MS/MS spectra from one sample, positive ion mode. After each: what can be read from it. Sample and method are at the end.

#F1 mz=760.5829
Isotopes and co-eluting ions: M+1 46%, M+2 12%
(86.0967 4);(184.0728 100) C5H15NO4P+;
(760.5836 6) C42H83NO8P+ (precursor)
Annotation?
Likely formula C42H82NO8P ([M+H]+, ion C42H83NO8P+). Class: Glycerophospholipids. tR 658 s. CE 25.

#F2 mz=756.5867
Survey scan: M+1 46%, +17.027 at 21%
(86.0968 3);(184.0728 100) C5H15NO4P+;
(615.5330 4);(756.5919 5) C43H83NO7P+ (precursor)
Annotation?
Tentative composition C43H83NO7P+. tR 659 s. CE 25.

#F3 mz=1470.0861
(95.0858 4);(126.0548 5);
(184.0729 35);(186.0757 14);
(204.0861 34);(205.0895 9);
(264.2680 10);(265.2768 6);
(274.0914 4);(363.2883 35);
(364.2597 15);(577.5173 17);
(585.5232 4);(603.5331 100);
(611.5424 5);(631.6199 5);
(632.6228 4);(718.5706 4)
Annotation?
Not annotated. tR 659 s. CE 25.

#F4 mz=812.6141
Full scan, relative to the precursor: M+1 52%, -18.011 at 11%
(86.0968 3);(184.0728 100) C5H15NO4P+;
(812.6141 5) C46H87NO8P+ (precursor)
What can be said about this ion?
[M+H]+ of PC 38:3, C46H86NO8P. tR 659 s. CE 25.

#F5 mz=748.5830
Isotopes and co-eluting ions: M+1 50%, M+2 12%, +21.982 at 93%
(86.0968 3);(184.0728 100) C5H15NO4P+;
(748.5833 5) C41H83NO8P+ (precursor)
Best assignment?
Likely formula C41H82NO8P ([M+H]+, ion C41H83NO8P+). Class: Glycerophospholipids. tR 659 s. CE 25.

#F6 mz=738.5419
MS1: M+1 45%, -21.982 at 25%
(79.0546 6) C6H7+;(81.0702 11) C6H9+;
(91.0545 9) C7H7+;(93.0701 9) C7H9+;
(95.0857 11) C7H11+;(97.0650 5) C6H9O+;
(105.0700 8) C8H9+;(107.0856 6) C8H11+;
(119.0855 13) C9H11+;(121.1011 8) C9H13+;
(129.0544 9) C6H9O3+;(131.0853 6) C10H11+;
(133.1009 9) C10H13+;(203.1789 15) C15H23+;
(269.2256 9) C20H29+;(280.2992 13) C19H38N+;
(361.2728 100) C23H37O3+;(378.2760 52) C19H41NO4P+
Annotation?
Ion formula C42H77NO7P+; adduct and structure open. Class: Glycerophospholipids. tR 660 s. CE 25.

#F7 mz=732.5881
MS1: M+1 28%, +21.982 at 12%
(86.0968 3);(184.0728 100) C5H15NO4P+;
(732.5787 4)
Annotation?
Likely formula C41H82NO7P ([M+H]+, ion C41H83NO7P+). Class: Glycerophospholipids. tR 660 s. CE 25.

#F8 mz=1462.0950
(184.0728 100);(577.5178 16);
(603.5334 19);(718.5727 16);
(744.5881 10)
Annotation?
No confident match or formula. tR 660 s. CE 25.

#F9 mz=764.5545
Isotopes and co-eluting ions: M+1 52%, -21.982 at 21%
(79.0546 5) C6H7+;(81.0703 7) C6H9+;
(91.0545 5) C7H7+;(93.0702 5) C7H9+;
(95.0857 7) C7H11+;(102.1279 100) C6H16N+;
(107.0856 4);(109.1011 4);
(119.0855 6) C9H11+;(121.1013 5) C9H13+;
(184.0729 55) C5H15NO4P+;(185.0764 14);
(186.0776 13);(280.3000 7) C19H38N+;
(361.2729 14) C23H37O3+;(378.2759 24) C19H41NO4P+;
(387.2883 89) C25H39O3+;(404.2923 6) C21H43NO4P+
Identity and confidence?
Lipid: PC O-36:6 (C44H78NO7P, [M+H]+). tR 660 s. CE 25.

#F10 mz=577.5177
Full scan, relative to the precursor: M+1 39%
(81.0703 13) C6H9+;(83.0859 12) C6H11+;
(85.1015 8) C6H13+;(93.0701 2) C7H9+;
(95.0858 17) C7H11+;(97.1014 10) C7H13+;
(109.1013 10) C8H13+;(111.1169 5) C8H15+;
(121.1011 7) C9H13+;(123.1167 7) C9H15+;
(135.1167 7) C10H15+;(137.1322 4) C10H17+;
(149.1322 3) C11H17+;(151.1479 2) C11H19+;
(237.2208 3) C16H29O+;(239.2363 5) C16H31O+;
(265.2520 5) C18H33O+;(577.5174 100) C37H69O4+ (precursor)
What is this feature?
Ion formula C37H69O4+; adduct and structure open. Class: Glycerolipids. tR 661 s. CE 25.

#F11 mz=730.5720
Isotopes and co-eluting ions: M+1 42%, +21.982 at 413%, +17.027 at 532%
(184.0728 100) C5H15NO4P+;(196.0730 4);
(589.5188 4) C38H69O4+ (loss of C3H12NO3P);(730.5728 5) C41H81NO7P+ (precursor)
Best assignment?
Ion formula C41H81NO7P+; adduct and structure open. Class: Glycerophospholipids. tR 661 s. CE 25.

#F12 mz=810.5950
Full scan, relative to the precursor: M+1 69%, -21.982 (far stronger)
(86.0968 4);(184.0728 100) C5H15NO4P+;
(185.0764 8);(810.5999 4) C46H85NO8P+ (precursor)
Best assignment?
Likely formula C46H84NO8P ([M+H]+, ion C46H85NO8P+). Class: Glycerophospholipids. tR 661 s. CE 25.

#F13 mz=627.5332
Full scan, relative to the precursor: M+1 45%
(79.0547 9) C6H7+;(81.0702 17) C6H9+;
(83.0858 9) C6H11+;(85.1015 14) C6H13+;
(91.0545 15) C7H7+;(93.0701 8) C7H9+;
(95.0858 25) C7H11+;(97.1015 10) C7H13+;
(105.0701 12) C8H9+;(109.1013 14) C8H13+;
(119.0855 16) C9H11+;(121.1012 6) C9H13+;
(123.1168 9) C9H15+;(133.1009 11) C10H13+;
(203.1790 16) C15H23+;(341.3043 100) C21H41O3+;
(395.3155 7) C24H43O4+;(627.5333 80) C41H71O4+ (precursor)
Annotation?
Ion formula C41H71O4+; adduct and structure open. Class: Glycerolipids. tR 662 s. CE 25.

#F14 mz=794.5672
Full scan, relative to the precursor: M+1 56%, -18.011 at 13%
(81.0702 3);(86.0968 4);
(95.0857 3);(184.0729 100) C5H15NO4P+;
(367.3200 5) C23H43O3+;(653.5488 51)
Best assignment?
Ion formula C45H81NO8P+; adduct and structure open. Class: Glycerophospholipids. tR 662 s. CE 25.

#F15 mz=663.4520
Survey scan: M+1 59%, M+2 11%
(439.2025 21) C26H32O4P+;(495.2646 100) C30H40O4P+ (loss of C12H24);
(551.3272 75) C34H48O4P+ (loss of C8H16);(607.3897 44) C38H56O4P+ (loss of C4H8);
(663.4523 12) C42H64O4P+ (precursor)
Which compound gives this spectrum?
Putatively Tris(2,4-di-tert-butylphenyl)phosphate (C42H63O4P, [M+H]+): CC(C)(C)c1ccc(OP(=O)(Oc2ccc(C(C)(C)C)cc2C(C)(C)C)Oc2ccc(C(C)(C)C)cc2C(C)(C)C)c(C(C)(C)C)c1. Belongs to Organic phosphoric acids and derivatives. tR 662 s. CE 25.

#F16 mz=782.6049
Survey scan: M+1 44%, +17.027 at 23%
(86.0968 4) C5H12N+;(184.0728 100) C5H15NO4P+;
(641.5493 4);(782.6074 5) C45H85NO7P+ (precursor)
Which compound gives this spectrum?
Ion formula C45H85NO7P+; adduct and structure open. Class: Glycerophospholipids. tR 662 s. CE 25.

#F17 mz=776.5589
(184.0729 100) C5H15NO4P+;(185.0765 25);
(186.0775 10)
Annotation?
Ion formula C45H79NO7P+; adduct and structure open. Class: Glycerophospholipids. tR 662 s. CE 25.

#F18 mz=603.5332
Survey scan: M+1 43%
(81.0703 12) C6H9+;(83.0859 11) C6H11+;
(93.0701 3) C7H9+;(95.0858 16) C7H11+;
(97.1014 10) C7H13+;(107.0857 3) C8H11+;
(109.1013 10) C8H13+;(111.1169 6) C8H15+;
(121.1011 10) C9H13+;(123.1168 4) C9H15+;
(135.1166 11) C10H15+;(149.1322 5) C11H17+;
(151.1479 2) C11H19+;(153.1269 2) C10H17O+;
(165.1638 2) C12H21+;(247.2418 5) C18H31+;
(265.2521 16) C18H33O+;(603.5332 100) C39H71O4+ (precursor)
What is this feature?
Ion formula C39H71O4+; adduct and structure open. Class: Glycerolipids. tR 662 s. CE 25.

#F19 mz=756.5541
(86.0968 4);(184.0729 100) C5H15NO4P+;
(615.5334 9) C40H71O4+ (loss of C2H8NO4P)
Identity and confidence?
Ion formula C42H79NO8P+; adduct and structure open. Class: Glycerophospholipids. tR 663 s. CE 25.

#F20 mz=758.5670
(86.0968 3);(184.0728 100) C5H15NO4P+
What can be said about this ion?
[M+H]+ of PC 34:2, C42H80NO8P. tR 663 s. CE 25.

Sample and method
Source: Homo sapiens
Mass spectrometer: ABI Sciex 6600 TripleTOF
Run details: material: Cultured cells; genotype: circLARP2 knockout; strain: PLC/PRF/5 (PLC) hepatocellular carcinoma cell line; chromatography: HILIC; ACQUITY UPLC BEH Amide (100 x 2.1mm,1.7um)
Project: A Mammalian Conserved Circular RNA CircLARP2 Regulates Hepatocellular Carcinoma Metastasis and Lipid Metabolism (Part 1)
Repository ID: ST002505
